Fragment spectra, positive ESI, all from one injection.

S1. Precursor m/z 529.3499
strong (>30%): 185.1174 [C10H17O3+] 139.1118 [C9H15O+] 135.0806 [C9H11O+] 107.0859 [C8H11+]
medium (5-30%): 511.3458 353.0850 352.0844 351.0876 193.1222 [C12H17O2+] 187.1117 [C13H15O+] 167.1067 [C10H15O2+] 163.1120 [C11H15O+] 161.0963 [C11H13O+] 159.1169 [C12H15+] 157.1012 [C12H13+] 149.0960 [C10H13O+] 147.1169 [C11H15+] 145.1013 [C11H13+] 133.1013 [C10H13+] 131.0857 [C10H11+] 125.0963 [C8H13O+] 123.0807 [C8H11O+] 121.1014 [C9H13+] 119.0858 [C9H11+] 111.0808 [C7H11O+] 109.1016 [C8H13+] 109.0651 [C7H9O+] 105.0703 [C8H9+] 97.1017 [C7H13+] 95.0860 [C7H11+] 95.0496 [C6H7O+] 93.0705 [C7H9+] 91.0547 [C7H7+] 83.0861 [C6H11+] 81.0705 [C6H9+] 79.0549 [C6H7+]
Annotation: Composition C32H49O6+; not identified further. Elutes at 653 s.

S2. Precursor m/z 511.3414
strong (>30%): 185.1173 [C10H17O3+] 139.1118 [C9H15O+] 135.0806 [C9H11O+] 107.0859 [C8H11+]
medium (5-30%): 493.3275 347.2214 [C21H31O4+] 187.1118 [C13H15O+] 173.1326 [C13H17+] 171.1168 [C13H15+] 167.1066 [C10H15O2+] 163.1117 [C11H15O+] 161.1324 [C12H17+] 161.0961 [C11H13O+] 159.1168 [C12H15+] 149.0963 [C10H13O+] 147.1171 [C11H15+] 145.1012 [C11H13+] 133.1013 [C10H13+] 131.0856 [C10H11+] 125.0963 [C8H13O+] 123.0807 [C8H11O+] 121.1014 [C9H13+] 121.0651 [C8H9O+] 119.0858 [C9H11+] 111.0808 [C7H11O+] 109.1015 [C8H13+] 109.0651 [C7H9O+] 105.0703 [C8H9+] 97.1017 [C7H13+] 95.0861 [C7H11+] 95.0496 [C6H7O+] 93.0704 [C7H9+] 91.0547 [C7H7+] 83.0862 [C6H11+] 81.0706 [C6H9+] 79.0548 [C6H7+]
Annotation: Composition C32H47O5+; not identified further. Elutes at 654 s.

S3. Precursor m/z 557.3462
strong (>30%): 173.1326 [C13H17+] 163.1118 [C11H15O+] 161.0961 [C11H13O+] 159.1169 [C12H15+] 149.0961 [C10H13O+] 145.1012 [C11H13+] 141.0910 135.0806 [C9H11O+] 133.1013 [C10H13+] 131.0856 [C10H11+] 127.0391 [C6H7O3+] 125.0963 123.0806 [C8H11O+] 121.1014 [C9H13+] 121.0650 [C8H9O+] 119.0857 [C9H11+] 111.0807 109.1015 [C8H13+] 109.0652 [C7H9O+] 107.0859 [C8H11+] 105.0703 [C8H9+] 105.0339 95.0860 [C7H11+] 95.0497 [C6H7O+] 93.0704 [C7H9+] 91.0547 [C7H7+] 83.0498 [C5H7O+] 81.0705 [C6H9+]
medium (5-30%): 215.1429 [C15H19O+] 171.1169 [C13H15+] 151.0755 [C9H11O2+] 149.1326 [C11H17+] 147.1169 [C11H15+] 137.0961 [C9H13O+] 137.0599 [C8H9O2+] 79.0549
Annotation: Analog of Alisol C monoacetate (CC(=O)OC(CC(C)C1=C2CC(O)C3C4(C)CCC(=O)C(C)(C)C4CCC3(C)C2(C)CC1=O)C1OC1(C)C); mass difference +27.9949, +CO. 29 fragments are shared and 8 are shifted. That gives C33H48O7 ([M+H]+). The link is tentative. Elutes at 655 s.

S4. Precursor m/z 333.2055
strong (>30%): 317.2108 179.1066 [C11H15O2+] 151.0754 [C9H11O2+] 149.1324 [C11H17+] 137.0961 [C9H13O+] 135.1169 [C10H15+] 133.1012 [C10H13+] 123.1169 [C9H15+] 123.0806 [C8H11O+] 121.1013 [C9H13+] 119.0857 [C9H11+] 109.1015 [C8H13+] 109.0651 [C7H9O+] 107.0859 [C8H11+] 105.0702 [C8H9+] 95.0860 [C7H11+] 93.0703 [C7H9+] 91.0547 [C7H7+] 81.0705 [C6H9+]
medium (5-30%): 225.1112 177.1274 [C12H17O+] 175.1117 [C12H15O+] 174.1275 161.0959 [C11H13O+] 159.1168 [C12H15+] 157.1011 [C12H13+] 149.0961 [C10H13O+] 147.1167 [C11H15+] 147.0804 [C10H11O+] 145.1011 [C11H13+] 135.0806 [C9H11O+] 131.0856 [C10H11+] 125.0962 [C8H13O+] 111.1171 [C8H15+] 83.0861 [C6H11+] 79.0548 [C6H7+]
Annotation: C20H29O4+; most likely C20H28O4 as [M+H]+. No structure assigned. Elutes at 655 s.
Chance of each structure for C20H28O4 [M+H]+: 0.07 pinusolidic acid, C=C1CCC2C(C)(C(=O)O)CCCC2(C)C1CCC1=CCOC1=O; 0.05 CC1=CC(=O)CC2C1(C)CCC(C)C2(C)CCC1=CC(=O)OC1O; 0.88 none of these

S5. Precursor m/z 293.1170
strong (>30%): 261.0909 [C18H13O2+] 243.0804 [C18H11O+] 215.0856 [C17H11+]
medium (5-30%): 293.1174 [precursor] 278.0935 233.0960 [C17H13O+] 205.1013 [C16H13+] 183.0441 [C12H7O2+]
weak (<5%): 242.0726 203.0855 155.0491 [C11H7O+]
Annotation: Composition C19H17O3+; not identified further. Class: Benzene and substituted derivatives. Elutes at 657 s.

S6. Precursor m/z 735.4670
strong (>30%): 735.4644 [precursor]
medium (5-30%): 717.4537 477.3210
weak (<5%): 699.4434 503.3364 495.3336 [C28H47O7+] 459.3144 309.2036 281.1359 [C13H22NaO5+] 237.1094 [C11H18NaO4+] 119.0853 107.0860 [C8H11+] 95.0859
Annotation: C39H68NaO11+; most likely C39H68O11 as [M+Na]+. No structure assigned. Elutes at 663 s.

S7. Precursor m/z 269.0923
strong (>30%): 255.0761 [C14H11N2O3+] 227.0813 [C13H11N2O2+]
medium (5-30%): 269.0918 [precursor] 241.0969 [C14H13N2O2+] 209.0705 [C13H9N2O+] 181.0758 [C12H9N2+]
weak (<5%): 137.0960 125.0962
Annotation: C15H13N2O3+; most likely C15H12N2O3 as [M+H]+. No structure assigned. Class: Harmala alkaloids. Elutes at 665 s.
Chance of each structure for C15H12N2O3 [M+H]+: 0.25 COC(=O)c1cc2c([nH]c3ccccc32)c(C(C)=O)n1; 0.05 COC(=O)c1cc2c([nH]c3ccccc32)c(C=CO)n1 (in silico); 0.05 COC(=O)c1nc(C=O)c2[nH]c3ccccc3c2c1C; 0.65 none of these

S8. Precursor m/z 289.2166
strong (>30%): 289.2153 [precursor] 123.1170 [C9H15+] 109.1015 [C8H13+] 95.0860 [C7H11+] 81.0704 [C6H9+]
medium (5-30%): 271.2049 203.1432 [C14H19O+] 189.0658 187.1480 [C14H19+] 185.1324 [C14H17+] 177.1273 [C12H17O+] 173.1326 [C13H17+] 163.1119 [C11H15O+] 161.1324 [C12H17+] 159.1168 [C12H15+] 151.1117 [C10H15O+] 149.1324 [C11H17+] 149.0961 [C10H13O+] 147.1168 [C11H15+] 145.1012 [C11H13+] 137.1324 [C10H17+] 137.0962 [C9H13O+] 135.1169 [C10H15+] 133.1012 [C10H13+] 131.0856 [C10H11+] 123.0806 [C8H11O+] 121.1014 [C9H13+] 119.0858 [C9H11+] 109.0651 [C7H9O+] 107.0858 [C8H11+] 105.0702 [C8H9+] 97.1017 [C7H13+] 93.0704 [C7H9+] 91.0547 [C7H7+] 83.0861 [C6H11+] 79.0548 [C6H7+]
Annotation: Composition C19H29O2+; not identified further. Elutes at 666 s.

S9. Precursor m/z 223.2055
strong (>30%): 85.0653 [C5H9O+]
medium (5-30%): 223.2055 [precursor] 137.0961 [C9H13O+] 113.0963 [C7H13O+] 111.1171 [C8H15+] 109.1015 [C8H13+] 99.0808 [C6H11O+] 95.0859 [C7H11+] 83.0861 [C6H11+] 81.0705 [C6H9+]
weak (<5%): 149.1324 123.1170 [C9H15+] 97.1016
Annotation: Composition C15H27O+; not identified further. Elutes at 667 s.

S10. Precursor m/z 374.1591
strong (>30%): 374.1595 [precursor] 324.1226 [C19H18NO4+] 296.1277 292.0966 [C18H14NO3+] 282.1122 [C17H16NO3+] 264.1017 [C17H14NO2+] 258.0759 [C14H12NO4+] 230.0811 [C13H12NO3+] 110.0603 [C6H8NO+]
medium (5-30%): 356.1485 346.1647 [C19H24NO5+] 342.1333 [C19H20NO5+] 314.1382 310.1074 [C18H16NO4+] 300.1227 [C17H18NO4+] 280.0965 [C17H14NO3+] 271.0839 [C15H13NO4+•] 268.1326 268.0967 [C16H14NO3+] 267.0887 [C16H13NO3+•] 266.0810 254.1174 [C16H16NO2+] 253.0732 [C15H11NO3+•] 249.0783 240.1017 [C15H14NO2+] 236.1067 [C16H14NO+] 228.0654 [C13H10NO3+] 226.1220 226.0865 [C14H12NO2+] 216.0652 [C12H10NO3+] 212.0706 [C13H10NO2+] 202.0860 [C12H12NO2+] 200.0703 [C12H10NO2+] 174.0913 [C11H12NO+] 145.0647 [C10H9O+] 89.0602 [C4H9O2+]
Annotation: C20H24NO6+; most likely C20H23NO6 as [M+H]+. No structure assigned. Elutes at 671 s.

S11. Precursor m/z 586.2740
strong (>30%): 586.2744 [precursor] 525.2593 [C27H38N2NaO7+]
medium (5-30%): 542.2839 [C27H41N3NaO7+] 524.2537 523.2495 507.2540 495.2487 493.2346 [C28H33N2O6+] 442.2226 [C25H32NO6+] 234.0397 [C11H8NO5+] 172.0882 [C10H10N3+] 160.1203 159.1170 [C12H15+] 119.0857 [C9H11+] 107.0858 [C8H11+] 105.0702 [C8H9+]
weak (<5%): 188.1157 187.1119 [C13H15O+] 173.0919 [C7H13N2O3+] 133.1012 132.0889 131.0857 [C10H11+] 109.1014 108.0892 93.0704 [C7H9+] 91.0547 75.0448
Annotation: Formula only (level 4): ion C28H41N3NaO9+; adduct uncertain. Elutes at 673 s.

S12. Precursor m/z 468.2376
strong (>30%): 436.2116 [C26H30NO5+] 418.2012 [C26H28NO4+] 376.1911 [C24H26NO3+] 187.1117 [C13H15O+] 172.0882 [C12H12O+•] 159.1168 [C12H15+] 131.0857 [C10H11+] 107.0859 [C8H11+]
medium (5-30%): 468.2387 [precursor] 404.1849 390.2073 [C25H28NO3+] 386.1749 [C25H24NO3+] 360.1439 [C19H22NO6+] 358.1806 [C24H24NO2+] 352.1539 [C21H22NO4+] 300.1220 282.1121 [C17H16NO3+] 270.1126 [C16H16NO3+] 268.0968 [C16H14NO3+] 226.1223 [C15H16NO+] 175.0754 [C11H11O2+] 169.1011 [C13H13+] 157.1012 [C12H13+] 144.0932 [C11H12+•] 129.0700 [C10H9+] 119.0858 [C9H11+] 117.0701 [C9H9+] 110.0602 [C6H8NO+] 109.0651 [C7H9O+] 105.0703 [C8H9+] 96.0448 [C5H6NO+] 93.0704 [C7H9+] 91.0547 [C7H7+] 85.0653 [C5H9O+] 79.0548 [C6H7+] 75.0447 [C3H7O2+]
Annotation: Composition C27H34NO6+; not identified further. Elutes at 674 s.
Chance of each structure for C27H37NO8 [M+H-2H2O]+: 0.16 COC1CCC=C(C)C(=O)NC2=CC(=O)C(=O)C(=C2O)C2OC(C(C)C=C(C)C1O)C(OC)CC2C; 0.84 none of these

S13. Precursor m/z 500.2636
strong (>30%): 436.2117 [C26H30NO5+] 219.1379 [C14H19O2+] 187.1118 [C13H15O+] 172.0883 [C12H12O+•] 159.1168 [C12H15+] 159.0806 [C11H11O+] 137.0961 [C9H13O+] 131.0856 [C10H11+] 111.0807 [C7H11O+] 109.0651 [C7H9O+] 107.0859 [C8H11+] 105.0702 [C8H9+] 91.0547 [C7H7+] 75.0447 [C3H7O2+]
medium (5-30%): 468.2381 [C27H34NO6+] 450.2271 [C27H32NO5+] 418.2016 [C26H28NO4+] 270.1120 192.1020 [C11H14NO2+] 191.1428 [C13H19O+] 175.1115 [C12H15O+] 175.0753 [C11H11O2+] 161.0960 [C11H13O+] 157.1011 [C12H13+] 149.0961 [C10H13O+] 144.0932 [C11H12+•] 138.0549 [C7H8NO2+] 135.0806 [C9H11O+] 129.0700 [C10H9+] 123.0806 [C8H11O+] 123.0442 [C7H7O2+] 119.0857 [C9H11+] 117.0702 [C9H9+] 96.0449 [C5H6NO+] 93.0704 [C7H9+] 85.0653 [C5H9O+]
Annotation: Composition C28H38NO7+; not identified further. Elutes at 674 s.

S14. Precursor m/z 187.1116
strong (>30%): 187.1117 [precursor] 172.0882 [C12H12O+•] 159.1168 [C12H15+]
medium (5-30%): 169.1012 [C13H13+] 157.0648 [C11H9O+] 154.0777 144.0933 [C11H12+•] 131.0856 [C10H11+] 129.0700 [C10H9+] 119.0857 [C9H11+] 105.0702 [C8H9+]
weak (<5%): 159.0810 145.1011 [C11H13+] 143.0856 141.0699 117.0701 [C9H9+]
Annotation: Composition C13H15O+; not identified further. Co-elutes with S12, which gives this ion as a fragment: possibly formed in the source. Elutes at 674 s.

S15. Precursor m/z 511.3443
strong (>30%): 185.1173 [C10H17O3+] 139.1118 [C9H15O+] 135.0805 [C9H11O+] 121.1015 [C9H13+] 107.0859 [C8H11+]
medium (5-30%): 493.3253 347.2220 [C21H31O4+] 187.1115 [C13H15O+] 177.0912 [C11H13O2+] 175.1115 [C12H15O+] 167.1067 [C10H15O2+] 163.1119 [C11H15O+] 161.0961 [C11H13O+] 159.1169 [C12H15+] 157.1015 [C12H13+] 149.0961 [C10H13O+] 147.1168 [C11H15+] 145.1011 [C11H13+] 135.1168 [C10H15+] 133.1013 [C10H13+] 131.0856 [C10H11+] 125.0964 [C8H13O+] 123.0807 [C8H11O+] 121.0648 [C8H9O+] 119.0857 [C9H11+] 111.0808 [C7H11O+] 109.1016 [C8H13+] 109.0652 [C7H9O+] 105.0703 [C8H9+] 97.0651 [C6H9O+] 95.0860 [C7H11+] 95.0498 [C6H7O+] 93.0704 [C7H9+] 91.0548 [C7H7+] 81.0705 [C6H9+] 79.0548 [C6H7+]
Annotation: Composition C32H47O5+; not identified further. Elutes at 676 s.

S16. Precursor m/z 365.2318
strong (>30%): 223.1326 [C13H19O3+] 153.0909 [C9H13O2+] 123.0806 [C8H11O+] 113.0599 [C6H9O2+] 107.0859 [C8H11+]
medium (5-30%): 233.1534 [C15H21O2+] 205.1222 [C13H17O2+] 195.1379 [C12H19O2+] 181.1222 [C11H17O2+] 179.1066 [C11H15O2+] 177.1273 [C12H17O+] 171.1016 [C9H15O3+] 163.1117 [C11H15O+] 159.1168 [C12H15+] 155.1065 [C9H15O2+] 151.0753 [C9H11O2+] 145.1011 [C11H13+] 141.0910 [C8H13O2+] 137.0961 [C9H13O+] 135.1167 [C10H15+] 135.0805 [C9H11O+] 133.1012 [C10H13+] 125.0962 [C8H13O+] 121.1013 [C9H13+] 121.0650 [C8H9O+] 119.0857 [C9H11+] 111.0807 [C7H11O+] 109.1014 [C8H13+] 109.0651 [C7H9O+] 105.0702 [C8H9+] 97.0652 [C6H9O+] 95.0860 [C7H11+] 93.0703 [C7H9+] 85.0654 [C5H9O+] 81.0704 [C6H9+] 81.0341 [C5H5O+]
Annotation: Composition C21H33O5+; not identified further. Elutes at 676 s.

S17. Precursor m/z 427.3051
strong (>30%): 265.2524 [C18H33O+] 247.2419 [C18H31+] 163.1480 [C12H19+] 139.1117 [C9H15O+] 123.1170 [C9H15+] 121.1014 [C9H13+] 111.1171 [C8H15+] 111.0807 [C7H11O+] 109.1015 [C8H13+] 107.0858 [C8H11+] 97.1016 [C7H13+] 97.0288 [C5H5O2+] 95.0860 [C7H11+] 85.1017 [C6H13+] 83.0861 [C6H11+] 81.0704 [C6H9+] 71.0862 [C5H11+]
medium (5-30%): 283.2628 [C18H35O2+] 199.1690 [C12H23O2+] 191.1793 [C14H23+] 181.1586 [C12H21O+] 177.1638 [C13H21+] 167.1430 [C11H19O+] 153.1272 [C10H17O+] 149.1325 [C11H17+] 143.1066 [C8H15O2+] 137.1324 [C10H17+] 135.1169 [C10H15+] 127.0392 [C6H7O3+] 125.1326 [C9H17+] 125.0963 [C8H13O+] 99.0445 [C5H7O2+] 97.0653 [C6H9O+] 93.0703 [C7H9+] 85.0289 [C4H5O2+] 81.0340 [C5H5O+]
Annotation: Tentative composition C24H43O6+. Elutes at 683 s.

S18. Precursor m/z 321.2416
strong (>30%): 321.2396 [precursor] 95.0859 [C7H11+]
medium (5-30%): 303.2310 285.2205 217.1585 199.1481 173.1324 [C13H17+] 163.1116 [C11H15O+] 159.1168 [C12H15+] 149.1324 [C11H17+] 147.1166 [C11H15+] 145.1011 [C11H13+] 137.1324 137.0960 [C9H13O+] 135.1169 [C10H15+] 133.1012 [C10H13+] 127.1118 125.0962 123.1170 [C9H15+] 123.0806 [C8H11O+] 121.1013 [C9H13+] 119.0856 [C9H11+] 109.1015 [C8H13+] 107.0858 [C8H11+] 105.0702 [C8H9+] 97.1016 95.0496 93.0703 [C7H9+] 91.0547 [C7H7+] 83.0861 [C6H11+] 81.0704 [C6H9+] 79.0548 [C6H7+]
weak (<5%): 151.1116 [C10H15O+] 149.0962 [C10H13O+] 131.0856 [C10H11+] 109.0651 [C7H9O+]
Annotation: C20H32O3, [M+H]+: 6-Oxocativic acid or an isomer (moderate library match). CC1=CC(=O)C2C(C)(C)CCCC2(C)C1CCC(C)CC(=O)O Alternative with the same formula: CC1=C(CCC(C)CC(=O)O)C2(C)CCCC(C)(C)C2C(=O)C1. Compound class: Lipids and lipid-like molecules / Prenol lipids. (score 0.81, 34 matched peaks). Elutes at 686 s.

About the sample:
Sample origin: Streptomyces sp. 11-1-2
Mass spectrometer: Q Exactive
Sample: strain: 11-1-2; material: agar culture ethyl acetate extract; genotype: wild type; time: 14 days; medium: modified maltose-yeast extract-malt extract agar
Title: Metabolomics of plant pathogen Streptomyces sp. 11-1-2
